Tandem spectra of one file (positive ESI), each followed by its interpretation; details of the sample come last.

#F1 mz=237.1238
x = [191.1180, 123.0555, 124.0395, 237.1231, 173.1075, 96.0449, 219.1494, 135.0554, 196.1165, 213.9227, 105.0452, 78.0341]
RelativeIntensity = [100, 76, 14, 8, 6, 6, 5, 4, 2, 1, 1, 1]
ion = ["C11H15N2O+ (CH2O2 lost)", "C6H7N2O+", "C6H6NO2+", "C12H17N2O3+ (precursor)", "C11H13N2+ (CH2O2 + H2O lost)", "C5H6NO+", "", "C7H7N2O+", "", "", "", ""]
Best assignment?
The ion is C12H17N2O3+. Likely class: Carboxylic acids and derivatives. Elutes at 298 s.

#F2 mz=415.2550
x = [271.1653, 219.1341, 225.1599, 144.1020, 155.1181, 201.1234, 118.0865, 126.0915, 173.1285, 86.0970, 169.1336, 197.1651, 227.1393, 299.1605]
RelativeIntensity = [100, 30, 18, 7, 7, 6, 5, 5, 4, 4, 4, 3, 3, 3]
ion = ["C13H23N2O4+", "C9H19N2O4+", "C12H21N2O2+", "C7H14NO2+", "C8H15N2O+", "C9H17N2O3+", "C5H12NO2+", "C7H12NO+", "C8H17N2O2+", "", "", "", "", ""]
Which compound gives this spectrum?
Best formula C19H34N4O6 as [M+H]+; not identified further. Elutes at 302 s.

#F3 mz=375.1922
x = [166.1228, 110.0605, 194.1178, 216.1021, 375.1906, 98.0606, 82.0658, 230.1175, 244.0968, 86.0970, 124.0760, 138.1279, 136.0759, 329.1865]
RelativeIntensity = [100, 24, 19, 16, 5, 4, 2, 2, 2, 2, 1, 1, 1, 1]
ion = ["C10H16NO+", "C6H8NO+", "C11H16NO2+", "C13H14NO2+", "C20H27N2O5+ (precursor)", "", "", "", "", "", "", "", "", ""]
What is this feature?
Likely formula C20H26N2O5 ([M+H]+, ion C20H27N2O5+). Elutes at 285 s.

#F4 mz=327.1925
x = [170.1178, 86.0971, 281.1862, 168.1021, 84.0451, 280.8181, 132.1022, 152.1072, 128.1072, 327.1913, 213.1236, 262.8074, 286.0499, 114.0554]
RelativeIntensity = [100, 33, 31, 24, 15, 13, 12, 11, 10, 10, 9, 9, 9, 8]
ion = ["C9H16NO2+", "C5H12N+", "C15H25N2O3+ (CH2O2 lost)", "C9H14NO2+", "C4H6NO+", "", "C6H14NO2+", "C9H14NO+", "C7H14NO+", "C16H27N2O5+ (precursor)", "C10H17N2O3+", "", "", "C5H8NO2+"]
Annotation?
Likely formula C16H26N2O5 ([M+H]+, ion C16H27N2O5+). Likely class: Carboxylic acids and derivatives. Elutes at 283 s.

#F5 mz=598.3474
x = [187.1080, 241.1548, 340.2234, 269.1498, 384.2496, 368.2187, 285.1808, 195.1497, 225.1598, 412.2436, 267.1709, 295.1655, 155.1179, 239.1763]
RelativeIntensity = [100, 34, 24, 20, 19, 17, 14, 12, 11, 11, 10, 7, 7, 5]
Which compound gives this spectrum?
No annotation. Elutes at 290 s.

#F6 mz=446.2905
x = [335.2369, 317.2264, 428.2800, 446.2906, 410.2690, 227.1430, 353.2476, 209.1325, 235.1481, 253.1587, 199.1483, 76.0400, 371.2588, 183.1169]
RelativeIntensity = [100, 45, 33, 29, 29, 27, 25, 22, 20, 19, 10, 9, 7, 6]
ion = ["C24H31O+", "C24H29+", "C26H38NO4+ (H2O lost)", "C26H40NO5+ (precursor)", "C26H36NO3+ (2 H2O lost)", "C16H19O+", "C24H33O2+ (C2H7NO3 lost)", "C16H17+", "C18H19+", "C18H21O+", "C15H19+", "C2H6NO2+", "", "C14H15+"]
What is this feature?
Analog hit: glycocholic acid | CC(CCC(=O)NCC(=O)O)C1CCC2C3C(O)CC4CC(O)CCC4(C)C3CC(O)C12C | [M+H-H2O]+ | delta -2.0157 | -H2. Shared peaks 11, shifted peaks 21. That gives C26H40NO5+. The formula is firmer than the structure. Elutes at 303 s.

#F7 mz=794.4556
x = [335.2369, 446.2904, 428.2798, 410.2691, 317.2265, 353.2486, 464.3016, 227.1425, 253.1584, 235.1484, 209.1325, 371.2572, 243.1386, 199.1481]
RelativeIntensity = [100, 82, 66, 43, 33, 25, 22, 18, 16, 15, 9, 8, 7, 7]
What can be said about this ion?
Unassigned. Elutes at 305 s.

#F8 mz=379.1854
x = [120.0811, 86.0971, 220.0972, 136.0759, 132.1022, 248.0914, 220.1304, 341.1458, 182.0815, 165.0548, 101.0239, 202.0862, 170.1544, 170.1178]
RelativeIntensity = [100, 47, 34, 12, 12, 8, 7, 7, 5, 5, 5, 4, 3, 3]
ion = ["C8H10N+", "C5H12N+", "C12H14NO3+", "C8H10NO+", "C6H14NO2+", "C13H14NO4+", "", "", "C9H12NO3+", "C9H9O3+", "C4H5O3+", "C12H12NO2+", "", ""]
What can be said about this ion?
Likely formula C19H26N2O6 ([M+H]+, ion C19H27N2O6+). Likely class: Carboxylic acids and derivatives. Elutes at 295 s.

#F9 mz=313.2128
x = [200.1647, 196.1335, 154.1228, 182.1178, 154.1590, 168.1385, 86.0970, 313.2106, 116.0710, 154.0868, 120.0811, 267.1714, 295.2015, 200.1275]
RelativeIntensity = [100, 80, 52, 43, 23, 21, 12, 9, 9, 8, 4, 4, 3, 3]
ion = ["C11H22NO2+", "C11H18NO2+", "C9H16NO+", "C10H16NO2+", "C10H20N+", "C10H18NO+", "C5H12N+", "C16H29N2O4+ (precursor)", "C5H10NO2+", "C8H12NO2+", "", "", "", ""]
Identity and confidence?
The ion is C16H29N2O4+. Elutes at 292 s.

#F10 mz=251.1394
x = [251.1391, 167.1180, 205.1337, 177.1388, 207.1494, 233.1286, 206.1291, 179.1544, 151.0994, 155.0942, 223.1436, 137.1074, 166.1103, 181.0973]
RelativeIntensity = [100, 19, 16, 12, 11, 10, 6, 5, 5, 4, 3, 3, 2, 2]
ion = ["C13H19N2O3+ (precursor)", "C9H15N2O+ (C4H4O2 lost)", "C12H17N2O+ (CH2O2 lost)", "C11H17N2+ (C2H2O3 lost)", "C12H19N2O+ (CO2 lost)", "C13H17N2O2+ (H2O lost)", "", "C11H19N2+ (C2O3 lost)", "C9H13NO+•", "", "C12H19N2O2+ (CO lost)", "C8H13N2+", "C9H14N2O+•", "C9H13N2O2+ (C4H6O lost)"]
What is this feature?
Likely formula C13H18N2O3 ([M+H]+, ion C13H19N2O3+). Elutes at 273 s.

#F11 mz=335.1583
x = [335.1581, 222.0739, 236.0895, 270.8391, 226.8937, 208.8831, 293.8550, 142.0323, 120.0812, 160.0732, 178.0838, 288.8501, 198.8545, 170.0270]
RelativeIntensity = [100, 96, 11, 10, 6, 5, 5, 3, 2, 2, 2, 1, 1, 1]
ion = ["C15H24N2NaO5+ (precursor)", "C9H13NNaO4+", "C10H15NNaO4+ (C5H9NO lost)", "", "", "", "", "", "", "", "", "", "", ""]
Which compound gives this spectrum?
Likely formula C15H24N2O5 ([M+Na]+, ion C15H24N2NaO5+). Likely class: Carboxylic acids and derivatives. Elutes at 280 s.

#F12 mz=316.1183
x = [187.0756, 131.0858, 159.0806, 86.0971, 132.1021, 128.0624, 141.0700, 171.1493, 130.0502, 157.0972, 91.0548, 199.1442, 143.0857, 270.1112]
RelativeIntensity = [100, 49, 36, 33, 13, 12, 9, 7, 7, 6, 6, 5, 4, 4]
ion = ["C12H11O2+", "C10H11+", "C11H11O+", "C5H12N+", "", "C10H8+•", "C11H9+", "", "C5H8NO3+", "", "C7H7+", "", "C11H11+", ""]
Annotation?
The ion is C17H18NO5+. Likely class: Carboxylic acids and derivatives. Elutes at 287 s.

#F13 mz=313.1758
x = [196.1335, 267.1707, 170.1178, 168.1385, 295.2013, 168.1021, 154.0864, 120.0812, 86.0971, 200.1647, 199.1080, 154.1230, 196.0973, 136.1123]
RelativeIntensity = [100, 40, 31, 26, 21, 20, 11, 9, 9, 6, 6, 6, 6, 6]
ion = ["C11H18NO2+", "C14H23N2O3+ (CH2O2 lost)", "C9H16NO2+", "C10H18NO+", "", "C9H14NO2+", "C8H12NO2+", "C8H10N+", "C5H12N+", "C11H22NO2+", "C9H15N2O3+", "C9H16NO+", "C10H14NO3+", "C9H14N+"]
Best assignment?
The ion is C15H25N2O5+. Likely class: Carboxylic acids and derivatives. Elutes at 274 s.

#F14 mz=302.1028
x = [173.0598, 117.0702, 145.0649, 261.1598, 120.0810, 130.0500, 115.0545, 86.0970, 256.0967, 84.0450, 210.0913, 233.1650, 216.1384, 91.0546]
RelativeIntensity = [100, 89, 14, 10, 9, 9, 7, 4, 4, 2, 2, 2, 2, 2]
ion = ["C11H9O2+", "C9H9+", "C10H9O+", "", "C8H10N+", "C5H8NO3+", "C9H7+", "", "", "", "", "", "", ""]
Best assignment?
The ion is C16H16NO5+. Elutes at 278 s.

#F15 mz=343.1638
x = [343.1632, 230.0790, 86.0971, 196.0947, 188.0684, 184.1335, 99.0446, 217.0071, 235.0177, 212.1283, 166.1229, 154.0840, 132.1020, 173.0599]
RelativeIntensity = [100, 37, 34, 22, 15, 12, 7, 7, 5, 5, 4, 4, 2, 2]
ion = ["C17H24N2NaO4+ (precursor)", "C11H13NNaO3+", "C5H12N+", "C8H15NNaO3+", "C9H11NNaO2+", "C10H18NO2+", "C5H7O2+", "", "", "C11H18NO3+", "C10H16NO+", "C6H13NNaO2+", "C6H14NO2+", "C11H9O2+"]
Annotation?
Likely formula C17H24N2O4 ([M+Na]+, ion C17H24N2NaO4+). Likely class: Carboxylic acids and derivatives. Elutes at 283 s.

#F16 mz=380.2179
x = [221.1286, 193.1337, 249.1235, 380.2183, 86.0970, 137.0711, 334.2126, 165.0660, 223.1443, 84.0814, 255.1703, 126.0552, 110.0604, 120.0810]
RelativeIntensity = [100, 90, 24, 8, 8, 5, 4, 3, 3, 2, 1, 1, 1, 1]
ion = ["C12H17N2O2+", "C11H17N2O+", "C13H17N2O3+", "C19H30N3O5+ (precursor)", "C5H12N+", "C7H9N2O+", "C18H28N3O3+ (CH2O2 lost)", "", "", "", "", "", "", ""]
Best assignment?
The ion is C19H30N3O5+. Likely class: Carboxylic acids and derivatives. Elutes at 303 s.

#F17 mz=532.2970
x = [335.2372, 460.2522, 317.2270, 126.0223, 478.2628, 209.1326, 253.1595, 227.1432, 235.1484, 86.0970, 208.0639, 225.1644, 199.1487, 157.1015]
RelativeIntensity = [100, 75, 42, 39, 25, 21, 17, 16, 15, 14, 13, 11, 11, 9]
ion = ["C24H31O+", "C26H38NO4S+ (H8O4 lost)", "C24H29+", "C2H8NO3S+", "C26H40NO5S+ (3 H2O lost)", "C16H17+", "C18H21O+", "C16H19O+", "C18H19+", "C5H12N+", "C7H14NO4S+", "C17H21+", "C15H19+", "C12H13+"]
Annotation?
Likely formula C26H45NO8S ([M+H]+, ion C26H46NO8S+). Likely class: Steroids and steroid derivatives. Elutes at 282 s.
Structure candidates for C26H45NO8S [M+H]+, most likely first: CC(CCC(=O)NCCS(=O)(=O)O)C1CCC2(O)C3C(O)CC4CC(O)CC(O)C4(C)C3CCC12C (0.04) | CC(CCC(=O)NCCS(=O)(=O)O)C1CCC2C3C(O)C(O)C4CC(O)CCC4(C)C3CC(O)C12C (in silico) (0.03) | CC(CCC(=O)NCCS(=O)(=O)O)C1CCC2C3C(O)CC4CC(O)CC(O)C4(C)C3CC(O)C12C (in silico) (0.03) | none of these (0.90)

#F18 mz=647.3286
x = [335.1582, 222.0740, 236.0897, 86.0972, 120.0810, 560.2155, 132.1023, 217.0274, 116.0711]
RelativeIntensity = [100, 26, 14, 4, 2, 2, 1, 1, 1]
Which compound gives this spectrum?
Not annotated. Elutes at 282 s.

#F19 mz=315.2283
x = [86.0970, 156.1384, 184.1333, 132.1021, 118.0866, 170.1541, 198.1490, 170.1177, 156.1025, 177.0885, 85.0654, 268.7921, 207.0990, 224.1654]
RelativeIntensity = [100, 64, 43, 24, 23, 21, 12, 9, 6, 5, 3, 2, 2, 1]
ion = ["C5H12N+", "C9H18NO+", "C10H18NO2+", "C6H14NO2+", "C5H12NO2+", "C10H20NO+", "C11H20NO2+", "C9H16NO2+", "C8H14NO2+", "", "", "", "", ""]
Identity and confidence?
Likely formula C16H30N2O4 ([M+H]+, ion C16H31N2O4+). Likely class: Carboxylic acids and derivatives. Elutes at 304 s.

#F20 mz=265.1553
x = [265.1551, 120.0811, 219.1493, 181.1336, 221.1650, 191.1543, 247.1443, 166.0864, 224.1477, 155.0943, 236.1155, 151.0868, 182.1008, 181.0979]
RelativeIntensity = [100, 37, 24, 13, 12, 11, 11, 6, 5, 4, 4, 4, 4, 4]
ion = ["C14H21N2O3+ (precursor)", "C8H10N+", "C13H19N2O+ (CH2O2 lost)", "C10H17N2O+ (C4H4O2 lost)", "C13H21N2O+ (CO2 lost)", "C12H19N2+ (C2H2O3 lost)", "C14H19N2O2+ (H2O lost)", "C9H12NO2+ (C5H9NO lost)", "", "", "C12H16N2O3+•", "C8H11N2O+", "", "C9H13N2O2+ (C5H8O lost)"]
Annotation?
Likely formula C14H20N2O3 ([M+H]+, ion C14H21N2O3+). Elutes at 298 s.

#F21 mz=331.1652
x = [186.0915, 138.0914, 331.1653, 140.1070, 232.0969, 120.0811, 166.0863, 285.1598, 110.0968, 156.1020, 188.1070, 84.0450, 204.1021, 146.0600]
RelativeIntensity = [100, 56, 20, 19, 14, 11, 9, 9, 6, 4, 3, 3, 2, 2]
ion = ["C12H12NO+", "C8H12NO+", "C18H23N2O4+ (precursor)", "C8H14NO+", "C13H14NO3+ (C5H9NO lost)", "C8H10N+", "C9H12NO2+", "C17H21N2O2+ (CH2O2 lost)", "C7H12N+", "", "", "", "", ""]
Which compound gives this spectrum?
The ion is C18H23N2O4+. Likely class: Carboxylic acids and derivatives. Elutes at 303 s.

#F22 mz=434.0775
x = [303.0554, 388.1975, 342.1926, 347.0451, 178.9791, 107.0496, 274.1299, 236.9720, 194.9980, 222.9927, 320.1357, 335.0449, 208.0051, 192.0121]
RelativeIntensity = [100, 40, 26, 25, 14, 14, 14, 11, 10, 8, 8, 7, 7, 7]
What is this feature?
Unknown. Elutes at 299 s.

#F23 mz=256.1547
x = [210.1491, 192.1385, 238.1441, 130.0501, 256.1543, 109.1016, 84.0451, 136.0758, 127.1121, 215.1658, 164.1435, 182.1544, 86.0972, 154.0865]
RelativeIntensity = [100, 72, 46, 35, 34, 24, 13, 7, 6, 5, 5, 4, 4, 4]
ion = ["C12H20NO2+ (CH2O2 lost)", "C12H18NO+ (CH2O2 + H2O lost)", "C13H20NO3+ (H2O lost)", "C5H8NO3+", "C13H22NO4+ (precursor)", "C8H13+", "C4H6NO+", "C8H10NO+", "C8H15O+", "", "C11H18N+ (C2H4O4 lost)", "C11H20NO+ (C2H2O3 lost)", "", ""]
What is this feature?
Likely formula C13H21NO4 ([M+H]+, ion C13H22NO4+). Likely class: Carboxylic acids and derivatives. Elutes at 285 s.

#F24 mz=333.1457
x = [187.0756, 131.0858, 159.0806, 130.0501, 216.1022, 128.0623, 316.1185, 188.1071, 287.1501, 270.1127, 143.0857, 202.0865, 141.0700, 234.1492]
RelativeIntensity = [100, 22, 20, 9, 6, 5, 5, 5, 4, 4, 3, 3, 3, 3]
ion = ["C12H11O2+", "C10H11+", "C11H11O+", "C5H8NO3+", "C13H14NO2+", "", "C17H18NO5+ (NH3 lost)", "C12H14NO+", "", "", "", "", "", ""]
Identity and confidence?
The ion is C17H21N2O5+. Likely class: Carboxylic acids and derivatives. Elutes at 300 s.

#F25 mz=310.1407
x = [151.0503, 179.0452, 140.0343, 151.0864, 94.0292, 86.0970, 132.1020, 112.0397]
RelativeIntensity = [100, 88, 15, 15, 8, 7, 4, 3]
ion = ["C7H7N2O2+", "C8H7N2O3+", "C6H6NO3+", "C8H11N2O+", "C5H4NO+", "C5H12N+", "", ""]
Identity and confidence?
Likely formula C14H19N3O5 ([M+H]+, ion C14H20N3O5+). Likely class: Carboxylic acids and derivatives. Elutes at 285 s.
Structure candidates for C14H19N3O5 [M+H]+, most likely first: CC(C)CC(NC(=O)CNC(=O)c1ncccc1O)C(=O)O (in silico) (0.17) | CC(C)CC(NC(=O)CNC(=O)c1cccc(=O)[nH]1)C(=O)O (in silico) (0.03) | none of these (0.80)

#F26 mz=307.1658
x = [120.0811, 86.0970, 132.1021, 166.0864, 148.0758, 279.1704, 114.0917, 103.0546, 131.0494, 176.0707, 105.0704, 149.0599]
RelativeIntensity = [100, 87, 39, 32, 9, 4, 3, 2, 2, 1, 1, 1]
ion = ["C8H10N+", "C5H12N+", "C6H14NO2+", "C9H12NO2+", "C9H10NO+", "C15H23N2O3+ (CO lost)", "", "", "", "", "", ""]
What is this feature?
Likely formula C16H22N2O4 ([M+H]+, ion C16H23N2O4+). Likely class: Carboxylic acids and derivatives. Elutes at 281 s.
Structure candidates for C16H22N2O4 [M+H]+, most likely first: CC(C)CC(NC(=O)C(Cc1ccccc1)NC=O)C(=O)O (in silico) (0.13) | none of these (0.87)

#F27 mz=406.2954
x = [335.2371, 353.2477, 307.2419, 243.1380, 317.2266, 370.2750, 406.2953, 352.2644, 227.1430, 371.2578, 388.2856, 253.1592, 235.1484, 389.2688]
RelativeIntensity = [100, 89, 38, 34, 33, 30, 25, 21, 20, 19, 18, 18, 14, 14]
ion = ["C24H31O+ (H9NO3 lost)", "C24H33O2+ (2 H2O + NH3 lost)", "C23H31+ (CH9NO4 lost)", "", "C24H29+ (H11NO4 lost)", "C24H36NO2+ (2 H2O lost)", "C24H40NO4+ (precursor)", "C24H34NO+ (3 H2O lost)", "", "C24H35O3+ (H2O + NH3 lost)", "C24H38NO3+ (H2O lost)", "", "", "C24H37O4+ (NH3 lost)"]
Best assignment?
The ion is C24H40NO4+. Likely class: Steroids and steroid derivatives. Elutes at 305 s.

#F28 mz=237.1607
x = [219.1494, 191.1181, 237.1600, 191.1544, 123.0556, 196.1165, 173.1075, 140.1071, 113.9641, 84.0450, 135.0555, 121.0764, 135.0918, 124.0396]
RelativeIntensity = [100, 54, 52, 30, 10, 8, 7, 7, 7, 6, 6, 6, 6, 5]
ion = ["C13H19N2O+ (H2O lost)", "C11H15N2O+ (C2H6O lost)", "C13H21N2O2+ (precursor)", "C12H19N2+ (CH2O2 lost)", "C6H7N2O+", "", "C11H13N2+ (C2H8O2 lost)", "C8H14NO+ (C5H7NO lost)", "", "C4H6NO+", "C7H7N2O+", "C7H9N2+", "C8H11N2+", "C6H6NO2+"]
Best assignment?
The ion is C13H21N2O2+. Elutes at 295 s.

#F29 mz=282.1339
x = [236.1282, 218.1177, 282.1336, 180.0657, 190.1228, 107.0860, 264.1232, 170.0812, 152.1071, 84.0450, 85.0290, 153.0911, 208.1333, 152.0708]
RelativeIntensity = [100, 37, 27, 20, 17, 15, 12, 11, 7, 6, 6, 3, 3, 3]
ion = ["C13H18NO3+ (CH2O2 lost)", "C13H16NO2+ (CH2O2 + H2O lost)", "C14H20NO5+ (precursor)", "C9H10NO3+", "C12H16NO+ (C2H4O4 lost)", "C8H11+", "C14H18NO4+ (H2O lost)", "C8H12NO3+", "C9H14NO+", "C4H6NO+", "C4H5O2+", "", "", ""]
What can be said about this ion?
Likely formula C14H19NO5 ([M+H]+, ion C14H20NO5+). Likely class: Carboxylic acids and derivatives. Elutes at 274 s.

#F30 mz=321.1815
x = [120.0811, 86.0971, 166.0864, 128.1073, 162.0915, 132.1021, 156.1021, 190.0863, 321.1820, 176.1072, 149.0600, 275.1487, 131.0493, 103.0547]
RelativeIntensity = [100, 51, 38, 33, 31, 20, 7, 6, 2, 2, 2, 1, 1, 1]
ion = ["C8H10N+", "C5H12N+", "C9H12NO2+", "C7H14NO+", "C10H12NO+", "C6H14NO2+", "C8H14NO2+", "C11H12NO2+", "C17H25N2O4+ (precursor)", "C11H14NO+", "C9H9O2+", "", "", ""]
Which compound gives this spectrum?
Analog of Phe-C6:0 (CCCCCC(=O)NC(Cc1ccccc1)C(=O)O); mass difference +57.0215, +C2H3NO. 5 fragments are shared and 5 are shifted. Likely C17H24N2O4, observed as [M+H]+. Treat the relationship as a lead only. Elutes at 282 s.

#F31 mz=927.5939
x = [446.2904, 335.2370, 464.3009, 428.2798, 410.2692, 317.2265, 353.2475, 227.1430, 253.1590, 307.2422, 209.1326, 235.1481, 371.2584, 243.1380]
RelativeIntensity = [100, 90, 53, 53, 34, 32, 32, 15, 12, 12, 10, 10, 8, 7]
ion = ["C26H40NO5+", "C24H31O+", "C26H42NO6+", "C26H38NO4+", "C26H36NO3+", "C24H29+", "C24H33O2+", "C16H19O+", "C18H21O+", "C23H31+", "C16H17+", "C18H19+", "C24H35O3+", "C16H19O2+"]
What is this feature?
The ion is C52H83N2O12+. Likely class: Steroids and steroid derivatives. Elutes at 304 s.

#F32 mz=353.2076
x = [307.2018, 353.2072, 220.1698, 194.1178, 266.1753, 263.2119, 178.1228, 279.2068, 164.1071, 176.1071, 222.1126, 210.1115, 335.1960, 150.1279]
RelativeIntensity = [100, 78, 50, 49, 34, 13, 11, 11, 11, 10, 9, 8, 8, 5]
ion = ["C17H27N2O3+ (CH2O2 lost)", "C18H29N2O5+ (precursor)", "C14H22NO+", "C11H16NO2+", "C15H24NO3+ (C3H5NO2 lost)", "C16H27N2O+ (C2H2O4 lost)", "C11H16NO+", "C16H27N2O2+ (C2H2O3 lost)", "C10H14NO+", "C11H14NO+", "C12H16NO3+", "", "C18H27N2O4+ (H2O lost)", "C10H16N+"]
Best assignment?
Likely formula C18H28N2O5 ([M+H]+, ion C18H29N2O5+). Likely class: Carboxylic acids and derivatives. Elutes at 278 s.

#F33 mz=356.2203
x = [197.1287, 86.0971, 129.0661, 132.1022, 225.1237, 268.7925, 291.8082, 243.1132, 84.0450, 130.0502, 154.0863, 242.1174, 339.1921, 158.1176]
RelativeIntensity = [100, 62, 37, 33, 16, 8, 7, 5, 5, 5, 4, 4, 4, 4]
ion = ["C10H17N2O2+", "C5H12N+", "C5H9N2O2+", "C6H14NO2+", "C11H17N2O3+", "", "", "C14H15N2O2+", "C4H6NO+", "C5H8NO3+", "C8H12NO2+", "C15H16NO2+", "C17H27N2O5+ (NH3 lost)", "C8H16NO2+"]
Annotation?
The ion is C17H30N3O5+. Elutes at 274 s.

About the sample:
Acquired on: Q Exactive
Extract: PPL SPE, not acidified
Method: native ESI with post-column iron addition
Run type: medium control
Medium: iron-supplemented medium
Dataset: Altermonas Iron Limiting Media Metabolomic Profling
